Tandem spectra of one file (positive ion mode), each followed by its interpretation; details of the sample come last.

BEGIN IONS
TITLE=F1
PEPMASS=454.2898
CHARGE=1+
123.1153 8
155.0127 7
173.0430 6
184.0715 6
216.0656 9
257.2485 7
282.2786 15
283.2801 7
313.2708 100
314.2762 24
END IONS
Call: Ion formula C21H45NO7P+; adduct and structure open. Estimated probability 1.00. tR 8.6 min.
Peak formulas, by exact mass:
- 313.2708 = C19H37O3+ loss of C2H8NO4P
- 282.2786 = C18H36NO+ loss of C3H9O6P
- 257.2485 = C16H33O2+ loss of C5H12NO5P
- 184.0715 = C5H15NO4P+
- 123.1153 = C9H15+

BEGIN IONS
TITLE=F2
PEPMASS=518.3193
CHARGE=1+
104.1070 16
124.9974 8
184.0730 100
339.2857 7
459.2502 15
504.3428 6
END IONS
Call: Ion formula C24H50NNaO7P+; adduct and structure open. Class: Glycerophospholipids. Estimated probability 1.00. tR 8.9 min.
Peak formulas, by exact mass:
- 459.2502 = C21H41NaO7P+ loss of C3H9N
- 104.1070 = C5H14NO+

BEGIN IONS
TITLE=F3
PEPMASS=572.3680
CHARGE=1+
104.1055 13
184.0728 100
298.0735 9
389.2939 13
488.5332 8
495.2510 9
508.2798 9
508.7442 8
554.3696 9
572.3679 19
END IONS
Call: Lipid: LPC 22:4 (C30H54NO7P, [M+H]+). The chain is known only by its carbons and double bonds. tR 9.1 min.
Peak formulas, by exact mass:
- 572.3679 = precursor
- 184.0728 = C5H15NO4P+
- 104.1055 = C5H14NO+

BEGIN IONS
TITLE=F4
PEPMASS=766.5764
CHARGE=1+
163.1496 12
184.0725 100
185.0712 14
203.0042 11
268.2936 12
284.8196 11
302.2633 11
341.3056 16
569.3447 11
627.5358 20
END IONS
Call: [M+H]+ of PC O-36:5, C44H80NO7P (rule-based lipid annotation). tR 13.6 min.
Peak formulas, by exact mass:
- 627.5358 = C41H71O4+ loss of C3H10NO3P
- 341.3056 = C21H41O3+
- 184.0725 = C5H15NO4P+

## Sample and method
Organism or sample type: Homo sapiens
Acquired on: maXis
Study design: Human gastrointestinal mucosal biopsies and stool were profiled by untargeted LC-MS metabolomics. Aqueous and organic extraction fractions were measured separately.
Method: aqueous extract, maXis
Material: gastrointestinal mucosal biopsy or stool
Dataset: Human dataset
